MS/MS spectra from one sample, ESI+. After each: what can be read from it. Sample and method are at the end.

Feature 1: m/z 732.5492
[233.1753   38 / 175.1328   124 <C9H19O3+> / 117.0910   337 <C6H13O2+> / 115.0755   110 <C6H11O2+> / 99.0804   42 <C6H11O+> / 97.0648   48 <C6H9O+> / 59.0496   1000 <C3H7O+> / 57.0341   151 <C3H5O+>]
Annotation: C36H74O13, seen as [M+NH4]+; assigned to PPG (12), CC(O)COC(C)COC(C)COC(C)COC(C)COC(C)COC(C)COC(C)COC(C)COC(C)COC(C)COC(C)CO. Likely class: Organooxygen compounds. Estimated probability 0.94. Retention time: 674 s.
Ranked candidates for C36H74O13 [M+NH4]+: PPG (12), CC(O)COC(C)COC(C)COC(C)COC(C)COC(C)COC(C)COC(C)COC(C)COC(C)COC(C)COC(C)CO 94% | other 6%

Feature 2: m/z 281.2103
[281.2116   536 <C17H29O3+ (precursor)> / 249.1849   1000 <C16H25O2+ (CH4O lost)> / 213.1637   310 <C16H21+ (CH8O3 lost)> / 180.1099   451 / 151.1117   532 <C10H15O+ (C7H14O2 lost)> / 137.0962   417 <C9H13O+ (C8H16O2 lost)> / 133.1013   324 <C10H13+ (C7H16O3 lost)> / 121.1012   756 <C9H13+ (C8H16O3 lost)> / 119.0858   310 <C9H11+ (C8H18O3 lost)> / 107.0855   422 <C8H11+ (C9H18O3 lost)> / 95.0855   345 <C7H11+ (C10H18O3 lost)> / 93.0699   346 <C7H9+ (C10H20O3 lost)> / 83.0859   312 <C6H11+ (C11H18O3 lost)> / 81.0703   335 <C6H9+>]
Annotation: Composition C17H29O3+; not identified further. Estimated probability 1.00. Retention time: 644 s.

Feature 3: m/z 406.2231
[325.1439   181 <C20H21O4+ (C2H11NO2 lost)> / 293.1176   167 <C19H17O3+ (C3H15NO3 lost)> / 284.1053   78 / 201.0910   192 <C13H13O2+> / 193.0860   52 <C11H13O3+> / 177.0910   176 <C11H13O2+> / 163.0754   100 <C10H11O2+> / 162.0676   169 <C10H10O2+•> / 161.0598   348 <C10H9O2+> / 137.0598   1000 <C8H9O2+> / 133.0650   82 <C9H9O+>]
Annotation: Ion C22H32NO6+, likely [M+NH4]+ of C22H28O6; structure open. Estimated probability 0.99. Retention time: 673 s.
Ranked candidates for C22H28O6 [M+NH4]+: COCC=Cc1ccc(OC(C)C(OC)c2ccc(O)c(OC)c2)c(OC)c1 (in silico) 9% | C=CCc1ccc(OC(CO)C(OCC)c2ccc(O)c(OC)c2)c(OC)c1 (in silico) 3% | other 88%

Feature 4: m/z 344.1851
[295.1330   84 <C19H19O3+ (CH7NO lost)> / 286.1200   1000 <C17H18O4+•> / 271.0967   115 <C16H15O4+ (C4H11N lost)> / 263.1070   117 <C18H15O2+ (C2H11NO2 lost)> / 257.0807   239 <C15H13O4+ (C5H13N lost)> / 254.0941   88 / 253.0854   33 / 239.0703   153 / 235.1121   37 / 207.0442   30]
Annotation: Ion C20H26NO4+, likely [M+NH4]+ of C20H22O4; structure open. Estimated probability 0.99. Retention time: 692 s.
Ranked candidates for C20H22O4 [M+NH4]+: Dehydrodieugenol, C=CCc1cc(OC)c(O)c(-c2cc(CC=C)cc(OC)c2O)c1 49% | C=CCc1cc(OC)c(O)cc1-c1cc(O)c(OC)cc1CC=C 5% | C=CCc1cc(OC)c(O)c(-c2cc(CC=C)c(O)c(OC)c2)c1 5% | C=CCc1cc(O)c(O)c(-c2cc(CC=C)cc(OC)c2OC)c1 3% | C=CCc1cc(-c2cc(CC=C)c(O)c(OC)c2)cc(OC)c1O 3% | other 35%

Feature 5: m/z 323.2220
[300.0626   331 / 291.1952   518 / 273.1844   348 / 151.1117   599 <C10H15O+ (C9H16O3 lost)> / 133.1012   1000 <C10H13+ (C9H18O4 lost)> / 109.1012   642 <C8H13+> / 107.0854   402 <C8H11+> / 105.0699   318 <C8H9+> / 95.0856   244 <C7H11+> / 93.0701   259 <C7H9+> / 91.0544   203 <C7H7+> / 83.0492   585 <C5H7O+> / 81.0701   324 <C6H9+> / 67.0547   275 <C5H7+>]
Annotation: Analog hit: FA 18:3;O2 | [M+H-H2O]+ | delta +30.0106 | +CH2O. Ion formula C19H31O4+. Treat the relationship as a lead only. Retention time: 678 s.

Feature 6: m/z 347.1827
[347.1830   1000 <C18H28NaO5+ (precursor)> / 279.2318   84 / 261.1458   481 <C14H22NaO3+ (C4H6O2 lost)> / 258.1139   57 / 147.1166   72 <C11H15+> / 133.1011   73 <C10H13+> / 121.1013   81 <C9H13+> / 109.1015   53 <C8H13+> / 97.0648   67 <C6H9O+> / 95.0857   109 <C7H11+> / 93.0699   75 <C7H9+> / 81.0701   152 <C6H9+> / 71.0496   104 <C4H7O+> / 67.0547   89 <C5H7+>]
Annotation: Composition C18H28NaO5+; not identified further. This ion alone may not settle the call. Estimated probability 0.97. Retention time: 607 s.

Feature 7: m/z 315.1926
[315.1931   1000 <C18H28NaO3+ (precursor)> / 277.2162   96 / 149.1327   65 <C11H17+ (C7H11NaO3 lost)> / 135.1171   122 <C10H15+ (C8H13NaO3 lost)> / 133.1010   54 <C10H13+ (C8H15NaO3 lost)> / 133.0649   51 <C9H9O+ (C9H19NaO2 lost)> / 121.1012   139 <C9H13+ (C9H15NaO3 lost)> / 109.1012   93 <C8H13+> / 107.0858   103 <C8H11+> / 95.0855   141 <C7H11+> / 93.0699   122 <C7H9+> / 81.0701   174 <C6H9+> / 79.0545   62 <C6H7+> / 67.0546   98 <C5H7+>]
Annotation: Best ion formula, uncertain: C18H28NaO3+. Estimated probability 0.78. Retention time: 696 s.

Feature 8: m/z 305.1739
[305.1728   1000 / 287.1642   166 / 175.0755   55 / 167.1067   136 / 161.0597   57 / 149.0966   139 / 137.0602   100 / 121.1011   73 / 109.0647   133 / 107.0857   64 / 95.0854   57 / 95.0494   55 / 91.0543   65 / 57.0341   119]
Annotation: Not annotated. Retention time: 631 s.

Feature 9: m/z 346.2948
[311.2580   210 <C19H35O3+ (H2O + NH3 lost)> / 279.2318   1000 <C18H31O2+ (CH9NO2 lost)> / 261.2217   91 <C18H29O+ (CH11NO3 lost)> / 137.1323   128 <C10H17+> / 123.1168   191 <C9H15+> / 121.1012   133 <C9H13+> / 109.1012   281 <C8H13+> / 97.1012   289 <C7H13+> / 95.0855   422 <C7H11+> / 93.0699   115 <C7H9+> / 83.0856   107 <C6H11+> / 81.0700   434 <C6H9+> / 69.0702   207 <C5H9+> / 67.0545   227 <C5H7+>]
Annotation: Ion C19H40NO4+, likely [M+NH4]+ of C19H36O4; structure open. Estimated probability 0.92. Retention time: 699 s.

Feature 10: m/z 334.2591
[299.2216   96 <C17H31O4+ (H2O + NH3 lost)> / 281.2112   986 <C17H29O3+ (2 H2O + NH3 lost)> / 263.2003   91 <C17H27O2+ (H9NO3 lost)> / 249.1851   1000 <C16H25O2+ (CH11NO3 lost)> / 231.1745   172 <C16H23O+ (CH13NO4 lost)> / 213.1635   134 / 153.0907   77 <C9H13O2+ (C8H23NO3 lost)> / 151.1116   124 <C10H15O+ (C7H21NO4 lost)> / 137.0961   83 <C9H13O+ (C8H23NO4 lost)> / 135.1168   105 <C10H15+ (C7H21NO5 lost)> / 121.1012   218 <C9H13+> / 107.0855   81 <C8H11+> / 97.0649   77 <C6H9O+> / 81.0702   110 <C6H9+>]
Annotation: Ion C17H36NO5+, likely [M+NH4]+ of C17H32O5; structure open. Likely class: Fatty Acyls. Estimated probability 0.98. Retention time: 639 s.

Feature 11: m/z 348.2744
[295.2267   1000 <C18H31O3+ (2 H2O + NH3 lost)> / 277.2162   69 <C18H29O2+ (H9NO3 lost)> / 253.2163   202 <C16H29O2+ (C2H9NO3 lost)> / 235.2059   242 <C16H27O+ (C2H11NO4 lost)> / 217.1951   174 <C16H25+ (C2H13NO5 lost)> / 135.1168   225 <C10H15+> / 121.1011   232 <C9H13+> / 109.1012   139 <C8H13+> / 97.1012   103 <C7H13+> / 95.0855   180 <C7H11+> / 83.0856   93 <C6H11+> / 81.0701   161 <C6H9+> / 69.0702   71 <C5H9+> / 67.0547   89 <C5H7+>]
Annotation: Ion C18H38NO5+, likely [M+NH4]+ of C18H34O5; structure open. Estimated probability 0.99. Retention time: 660 s.

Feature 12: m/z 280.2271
[235.1693   402 <C15H23O2+ (C2H7N lost)> / 179.1067   1000 <C11H15O2+ (C6H15N lost)> / 151.1118   316 <C10H15O+ (C7H15NO lost)> / 137.0961   364 <C9H13O+ (C8H17NO lost)> / 125.0962   162 <C8H13O+ (C9H17NO lost)>]
Annotation: Best ion formula, uncertain: C17H30NO2+. Estimated probability 0.60. Retention time: 645 s.

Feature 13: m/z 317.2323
[299.3135   228 / 281.2113   484 <C17H29O3+ (2 H2O lost)> / 249.1851   1000 <C16H25O2+ (CH8O3 lost)> / 231.1743   159 <C16H23O+ (CH10O4 lost)> / 213.1639   151 <C16H21+ (CH12O5 lost)> / 151.1118   142 <C10H15O+ (C7H18O4 lost)> / 137.0959   153 <C9H13O+ (C8H20O4 lost)> / 135.1166   165 <C10H15+ (C7H18O5 lost)> / 133.1011   140 <C10H13+ (C7H20O5 lost)> / 121.1012   343 <C9H13+ (C8H20O5 lost)> / 97.1012   168 <C7H13+> / 83.0858   134 <C6H11+> / 81.0701   167 <C6H9+> / 60.0449   173]
Annotation: Ion C17H33O5+, likely [M+H]+ of C17H32O5; structure open. Estimated probability 0.98. Retention time: 639 s.

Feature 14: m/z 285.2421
[235.2057   557 <C16H27O+ (CH6O2 lost)> / 217.1951   764 <C16H25+ (CH8O3 lost)> / 147.1168   367 <C11H15+ (C6H18O3 lost)> / 135.1167   708 <C10H15+ (C7H18O3 lost)> / 133.1012   432 <C10H13+ (C7H20O3 lost)> / 121.1011   700 <C9H13+ (C8H20O3 lost)> / 109.1012   537 <C8H13+ (C9H20O3 lost)> / 97.1012   885 <C7H13+ (C10H20O3 lost)> / 95.0855   1000 <C7H11+ (C10H22O3 lost)> / 83.0857   761 <C6H11+> / 81.0700   840 <C6H9+> / 69.0702   954 <C5H9+> / 67.0546   383 <C5H7+> / 55.0547   366 <C4H7+>]
Annotation: Composition C17H33O3+; not identified further. Estimated probability 1.00. Retention time: 650 s.

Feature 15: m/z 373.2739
[373.2739   1000 <C24H37O3+ (precursor)> / 355.2642   108 <C24H35O2+ (H2O lost)> / 205.1235   77 / 169.1224   116 <C10H17O2+> / 159.1169   149 <C12H15+> / 152.8849   59 / 135.1170   74 <C10H15+> / 135.0804   174 <C9H11O+> / 123.0809   61 <C8H11O+> / 121.1009   93 <C9H13+> / 109.1011   141 <C8H13+> / 107.0855   192 <C8H11+> / 95.0854   119 <C7H11+> / 81.0701   166 <C6H9+>]
Annotation: Composition C24H37O3+; not identified further. Estimated probability 0.99. Retention time: 662 s.

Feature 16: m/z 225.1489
[225.1490   867 <C13H21O3+ (precursor)> / 193.1225   1000 <C12H17O2+ (CH4O lost)> / 175.1118   420 <C12H15O+ (CH6O2 lost)> / 165.1273   453 <C11H17O+ (C2H4O2 lost)> / 149.1322   262 <C11H17+ (C2H4O3 lost)> / 147.1169   956 <C11H15+ (C2H6O3 lost)> / 119.0855   418 <C9H11+ (C4H10O3 lost)> / 105.0698   358 <C8H9+ (C5H12O3 lost)> / 95.0492   352 <C6H7O+ (C7H14O2 lost)> / 91.0544   323 <C7H7+ (C6H14O3 lost)> / 83.0857   533 <C6H11+ (C7H10O3 lost)> / 81.0701   434 <C6H9+ (C7H12O3 lost)> / 81.0337   808 <C5H5O+ (C8H16O2 lost)> / 67.0547   261 <C5H7+ (C8H14O3 lost)>]
Annotation: Composition C13H21O3+; not identified further. Estimated probability 1.00. Retention time: 651 s.

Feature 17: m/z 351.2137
[351.2141   1000 <C18H32NaO5+ (precursor)> / 277.2151   182 / 195.0993   470 <C9H16NaO3+ (C9H16O2 lost)> / 135.1168   185 <C10H15+> / 121.1011   195 <C9H13+> / 109.1012   65 <C8H13+> / 107.0853   93 <C8H11+> / 99.0804   152 <C6H11O+> / 95.0857   158 <C7H11+> / 93.0698   202 <C7H9+> / 85.0648   91 <C5H9O+> / 81.0701   233 <C6H9+> / 79.0544   78 <C6H7+> / 67.0546   111 <C5H7+>]
Annotation: Ion C18H32NaO5+, likely [M+Na]+ of C18H32O5; structure open. Estimated probability 0.94. Retention time: 624 s.

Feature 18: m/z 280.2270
[137.0597   1000 <C8H9O2+ (C9H21N lost)> / 121.1011   31 / 119.0856   161 <C9H11+ (C8H19NO2 lost)> / 110.1044   39 / 109.1011   97 <C8H13+ (C9H17NO2 lost)> / 96.0888   68 / 95.0857   100 <C7H11+ (C10H19NO2 lost)> / 91.8894   41 / 82.0733   37 / 81.0700   141 <C6H9+ (C11H21NO2 lost)> / 67.0547   80 <C5H7+>]
Annotation: Composition C17H30NO2+; not identified further. Estimated probability 0.99. Retention time: 609 s.
Ranked candidates for C17H29NO2 [M+H]+: CCCCCCCCCNCCc1ccc(O)c(O)c1 12% | CCCCCCCC(C)NCCc1ccc(O)c(O)c1 3% | other 85%

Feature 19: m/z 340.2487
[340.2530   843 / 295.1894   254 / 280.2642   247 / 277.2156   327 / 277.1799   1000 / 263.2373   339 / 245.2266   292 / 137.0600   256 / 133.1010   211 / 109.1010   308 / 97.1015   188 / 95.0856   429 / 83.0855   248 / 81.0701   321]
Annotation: No annotation. Retention time: 687 s.

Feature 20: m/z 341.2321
[323.2211   399 <C19H31O4+ (H2O lost)> / 291.1947   712 <C18H27O3+ (CH6O2 lost)> / 273.1849   993 <C18H25O2+ (CH8O3 lost)> / 235.1693   378 <C15H23O2+ (C4H10O3 lost)> / 219.1376   630 / 217.1585   438 / 201.1273   406 / 147.0805   305 <C10H11O+ (C9H22O4 lost)> / 137.0964   279 <C9H13O+> / 129.0909   1000 <C7H13O2+> / 97.0650   421 <C6H9O+> / 95.0854   310 <C7H11+> / 69.0701   285 <C5H9+> / 57.0340   561 <C3H5O+>]
Annotation: Composition C19H33O5+; not identified further. Estimated probability 0.96. Retention time: 623 s.

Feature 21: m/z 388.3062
[293.2106   342 <C18H29O3+ (C3H13NO2 lost)> / 211.1329   222 <C12H19O3+ (C9H23NO2 lost)> / 193.1219   79 <C12H17O2+ (C9H25NO3 lost)> / 173.1174   123 <C9H17O3+> / 171.1380   1000 <C10H19O2+> / 155.1066   122 <C9H15O2+> / 151.1120   113 <C10H15O+> / 139.1121   211 <C9H15O+> / 123.0802   54 <C8H11O+> / 109.1011   62 <C8H13+> / 95.0860   54 <C7H11+> / 71.0859   85 <C5H11+> / 69.0703   70 <C5H9+> / 67.0545   56 <C5H7+>]
Annotation: Composition C21H42NO5+; not identified further. Estimated probability 0.93. Retention time: 649 s.

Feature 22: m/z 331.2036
[313.1920   336 <C18H30ClO2+ (H2O lost)> / 277.2165   1000 <C18H29O2+ (H3ClO lost)> / 149.1325   392 <C11H17+ (C7H15ClO3 lost)> / 135.1169   571 <C10H15+ (C8H17ClO3 lost)> / 121.1012   675 <C9H13+> / 109.1012   412 <C8H13+> / 107.0856   525 <C8H11+> / 95.0856   719 <C7H11+> / 93.0699   625 <C7H9+> / 83.0857   299 <C6H11+> / 81.0701   699 <C6H9+> / 79.0544   306 <C6H7+> / 69.0702   376 <C5H9+> / 67.0546   413 <C5H7+>]
Annotation: C18H32ClO3+ fits the precursor and fragments; [M+H]+ of C18H31ClO3. Structure not assigned. Retention time: 697 s.

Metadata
Species: Bacteroides thetaiotaomicron
Mass spectrometer: Q Exactive
Preparation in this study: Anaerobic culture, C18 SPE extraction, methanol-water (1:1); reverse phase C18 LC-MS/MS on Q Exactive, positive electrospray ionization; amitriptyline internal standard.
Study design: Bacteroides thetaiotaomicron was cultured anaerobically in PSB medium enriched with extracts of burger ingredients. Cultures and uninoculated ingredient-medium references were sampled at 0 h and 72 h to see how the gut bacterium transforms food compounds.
Sample metadata: strain: VPI-5482; method: C18 reverse phase, positive mode, Q Exactive; medium: PSB; extract: C18 SPE, methanol-water (1:1); treatment: Pickles extract; time: 0 h
Study: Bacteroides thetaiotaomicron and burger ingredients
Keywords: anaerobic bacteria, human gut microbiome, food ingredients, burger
